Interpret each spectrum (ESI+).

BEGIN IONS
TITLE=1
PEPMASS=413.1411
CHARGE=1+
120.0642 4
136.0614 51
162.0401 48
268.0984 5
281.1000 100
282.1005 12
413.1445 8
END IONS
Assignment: Formula C15H20N6O8, ion [M+H]+. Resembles N6-Threonylcarbamoyladenosine (CC(O)C(NC(=O)Nc1ncnc2c1ncn2C1OC(CO)C(O)C1O)C(=O)O) but not peak for peak; possibly an isomer. Belongs to Nucleosides, nucleotides, and analogues / Purine nucleosides. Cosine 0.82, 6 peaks. RT = 1.8 min.
Peak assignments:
- 413.1445 = C15H21N6O8+ precursor
- 281.1000 = C10H13N6O4+ loss of C5H8O4
- 136.0614 = C5H6N5+

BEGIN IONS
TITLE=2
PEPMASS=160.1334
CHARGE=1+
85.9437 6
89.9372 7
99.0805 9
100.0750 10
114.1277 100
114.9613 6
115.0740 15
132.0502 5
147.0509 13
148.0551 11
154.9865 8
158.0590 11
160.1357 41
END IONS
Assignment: Ion formula C8H18NO2+; adduct and structure open. RT = 2.0 min.
Peak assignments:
- 114.1277 = C7H16N+ loss of CH2O2
- 100.0750 = C5H10NO+ loss of C3H8O
- 99.0805 = C6H11O+ loss of C2H7NO

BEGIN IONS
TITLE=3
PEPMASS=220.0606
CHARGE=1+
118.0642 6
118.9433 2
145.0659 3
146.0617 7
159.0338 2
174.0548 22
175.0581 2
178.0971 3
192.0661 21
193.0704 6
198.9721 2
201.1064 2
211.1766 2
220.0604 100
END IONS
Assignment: Ion formula C11H10NO4+; adduct and structure open. RT = 2.1 min.
Peak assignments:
- 220.0604 = C11H10NO4+ precursor
- 192.0661 = C10H10NO3+ loss of CO
- 174.0548 = C10H8NO2+ loss of CH2O2
- 118.0642 = C8H8N+ loss of C3H2O4

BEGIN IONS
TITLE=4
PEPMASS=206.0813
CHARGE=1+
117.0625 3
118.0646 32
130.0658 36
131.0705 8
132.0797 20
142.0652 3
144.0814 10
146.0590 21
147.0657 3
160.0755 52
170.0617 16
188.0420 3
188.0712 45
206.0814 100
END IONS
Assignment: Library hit: Indolelactic acid; C11H11NO3; [M+H]+; O=C(O)C(O)Cc1c[nH]c2ccccc12. Class: Organoheterocyclic compounds > Indoles and derivatives. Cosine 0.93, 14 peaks. RT = 2.5 min.
Peak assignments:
- 206.0814 = C11H12NO3+ precursor
- 188.0712 = C11H10NO2+ loss of H2O
- 160.0755 = C10H10NO+ loss of CH2O2
- 146.0590 = C9H8NO+ loss of C2H4O2
- 144.0814 = C10H10N+ loss of CH2O3
- 142.0652 = C10H8N+ loss of CH2O2 + H2O
- 130.0658 = C9H8N+ indolylmethyl (quinolinium)
- 118.0646 = C8H8N+ loss of C3H4O3

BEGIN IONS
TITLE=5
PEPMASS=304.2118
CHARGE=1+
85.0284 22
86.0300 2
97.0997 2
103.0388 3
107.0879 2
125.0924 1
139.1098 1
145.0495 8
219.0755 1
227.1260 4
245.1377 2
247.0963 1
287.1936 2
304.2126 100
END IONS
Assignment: Ion formula C15H30NO5+; adduct and structure open. Likely class: Fatty Acyls. RT = 2.6 min.
Peak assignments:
- 304.2126 = C15H30NO5+ precursor
- 245.1377 = C12H21O5+ loss of C3H9N
- 145.0495 = C6H9O4+ loss of C9H21NO
- 103.0388 = C4H7O3+
- 85.0284 = C4H5O2+

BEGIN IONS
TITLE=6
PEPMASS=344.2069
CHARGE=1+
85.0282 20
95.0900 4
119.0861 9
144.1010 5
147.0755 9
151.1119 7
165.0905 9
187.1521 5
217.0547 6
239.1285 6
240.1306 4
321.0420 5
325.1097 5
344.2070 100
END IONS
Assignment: acylcarnitine; CAR 10:2;O2; C17H29NO6; [M+H]+. RT = 2.6 min.
Peak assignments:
- 344.2070 = C17H30NO6+ precursor
- 239.1285 = C13H19O4+ loss of C4H11NO2
- 165.0905 = C10H13O2+ loss of C7H17NO4
- 151.1119 = C10H15O+ loss of C7H15NO5
- 144.1010 = C7H14NO2+
- 119.0861 = C9H11+
- 85.0282 = C4H5O2+

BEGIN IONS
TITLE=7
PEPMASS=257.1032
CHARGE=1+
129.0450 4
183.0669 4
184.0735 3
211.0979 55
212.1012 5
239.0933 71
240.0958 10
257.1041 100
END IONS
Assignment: Likely formula C13H12N4O2 ([M+H]+, ion C13H13N4O2+). RT = 2.7 min.
Peak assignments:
- 257.1041 = C13H13N4O2+ precursor
- 239.0933 = C13H11N4O+ loss of H2O
- 211.0979 = C12H11N4+ loss of CH2O2
- 183.0669 = C10H7N4+ loss of C3H6O2
- 129.0450 = C8H5N2+ loss of C5H8N2O2

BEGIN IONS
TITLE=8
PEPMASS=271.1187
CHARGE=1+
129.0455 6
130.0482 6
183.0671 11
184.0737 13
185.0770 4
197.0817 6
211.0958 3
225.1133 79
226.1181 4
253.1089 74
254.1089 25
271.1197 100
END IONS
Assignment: Likely formula C14H14N4O2 ([M+H]+, ion C14H15N4O2+). Likely class: Diazanaphthalenes. RT = 3.0 min.
Peak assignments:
- 271.1197 = C14H15N4O2+ precursor
- 253.1089 = C14H13N4O+ loss of H2O
- 225.1133 = C13H13N4+ loss of CH2O2
- 197.0817 = C11H9N4+ loss of C3H6O2
- 184.0737 = C10H8N4+•
- 183.0671 = C10H7N4+ loss of C4H8O2
- 129.0455 = C8H5N2+ loss of C6H10N2O2

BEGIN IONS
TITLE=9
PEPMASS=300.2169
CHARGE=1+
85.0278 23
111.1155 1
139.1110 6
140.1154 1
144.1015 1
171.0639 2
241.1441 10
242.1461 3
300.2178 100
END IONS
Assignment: Level 3: CAR 9:1 | C16H29NO4 | [M+H]+. RT = 3.5 min.
Peak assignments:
- 300.2178 = C16H30NO4+ precursor
- 241.1441 = C13H21O4+ loss of C3H9N
- 144.1015 = C7H14NO2+ loss of C9H16O2
- 139.1110 = C9H15O+ loss of C7H15NO3
- 85.0278 = C4H5O2+

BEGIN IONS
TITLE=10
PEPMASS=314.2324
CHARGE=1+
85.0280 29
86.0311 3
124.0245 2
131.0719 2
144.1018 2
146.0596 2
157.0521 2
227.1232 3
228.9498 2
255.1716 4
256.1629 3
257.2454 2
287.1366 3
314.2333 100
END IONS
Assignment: Ion formula C17H32NO4+; adduct and structure open. Likely class: Fatty Acyls. RT = 4.4 min.
Peak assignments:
- 314.2333 = C17H32NO4+ precursor
- 146.0596 = C9H8NO+ loss of C8H24O3
- 144.1018 = C7H14NO2+ loss of C10H18O2
- 85.0280 = C4H5O2+

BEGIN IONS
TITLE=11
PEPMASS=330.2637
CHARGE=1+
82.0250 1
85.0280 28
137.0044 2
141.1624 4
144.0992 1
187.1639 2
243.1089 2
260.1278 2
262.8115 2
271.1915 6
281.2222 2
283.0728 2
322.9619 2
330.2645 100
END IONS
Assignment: Ion formula C18H36NO4+; adduct and structure open. Likely class: Fatty Acyls. RT = 5.2 min.
Peak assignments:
- 330.2645 = C18H36NO4+ precursor
- 85.0280 = C4H5O2+

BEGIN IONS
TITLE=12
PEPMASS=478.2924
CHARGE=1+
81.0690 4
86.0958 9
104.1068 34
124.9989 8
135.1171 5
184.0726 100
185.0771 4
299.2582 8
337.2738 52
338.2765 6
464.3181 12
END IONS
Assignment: Ion formula C23H45NO7P+; adduct and structure open. Likely class: Glycerophospholipids. RT = 6.9 min.
Peak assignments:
- 337.2738 = C21H37O3+ loss of C2H8NO4P
- 299.2582 = C18H35O3+ loss of C5H10NO4P
- 184.0726 = C5H15NO4P+
- 135.1171 = C10H15+
- 124.9989 = C2H6O4P+
- 104.1068 = C5H14NO+
- 86.0958 = C5H12N+
- 81.0690 = C6H9+

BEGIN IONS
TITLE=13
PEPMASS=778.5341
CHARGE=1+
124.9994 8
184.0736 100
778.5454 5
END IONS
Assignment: Ion formula C42H78NNaO8P+; adduct and structure open. Likely class: Glycerophospholipids. This ion alone may not settle the call. RT = 8.9 min

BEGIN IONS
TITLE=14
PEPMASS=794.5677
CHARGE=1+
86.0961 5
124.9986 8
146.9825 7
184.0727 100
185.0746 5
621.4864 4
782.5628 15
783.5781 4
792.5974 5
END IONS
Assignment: Likely formula C45H80NO8P ([M+H]+, ion C45H81NO8P+). Likely class: Glycerophospholipids. RT = 9.7 min.
Peak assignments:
- 621.4864 = C34H70O7P+ loss of C11H11NO
- 184.0727 = C5H15NO4P+
- 86.0961 = C5H12N+

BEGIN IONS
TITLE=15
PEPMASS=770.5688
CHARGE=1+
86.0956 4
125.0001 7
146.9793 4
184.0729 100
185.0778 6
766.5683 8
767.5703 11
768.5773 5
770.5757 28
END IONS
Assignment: Likely formula C43H80NO8P ([M+H]+, ion C43H81NO8P+). Likely class: Glycerophospholipids. RT = 10.1 min.
Peak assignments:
- 770.5757 = C43H81NO8P+ precursor
- 184.0729 = C5H15NO4P+
- 125.0001 = C2H6O4P+
- 86.0956 = C5H12N+

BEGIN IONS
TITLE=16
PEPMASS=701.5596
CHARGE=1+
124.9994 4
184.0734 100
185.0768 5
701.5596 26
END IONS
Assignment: Likely formula C39H77N2O6P ([M+H]+, ion C39H78N2O6P+). Likely class: Sphingolipids. RT = 11.2 min.
Peak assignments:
- 701.5596 = C39H78N2O6P+ precursor
- 184.0734 = C5H15NO4P+
- 124.9994 = C2H6O4P+

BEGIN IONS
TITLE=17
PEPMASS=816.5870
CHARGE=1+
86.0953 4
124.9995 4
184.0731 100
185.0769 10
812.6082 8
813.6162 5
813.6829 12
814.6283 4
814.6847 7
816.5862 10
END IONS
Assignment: Ion formula C46H84NNaO7P+; adduct and structure open. Likely class: Glycerophospholipids. This ion alone may not settle the call. RT = 12.6 min

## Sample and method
Organism: Homo sapiens
Instrument: maXis 4G
Preparation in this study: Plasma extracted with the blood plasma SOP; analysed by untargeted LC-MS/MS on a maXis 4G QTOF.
Sample metadata: material: blood plasma; clinical group: liver cirrhosis
Data set: Nobel twin study blood plasma
Repository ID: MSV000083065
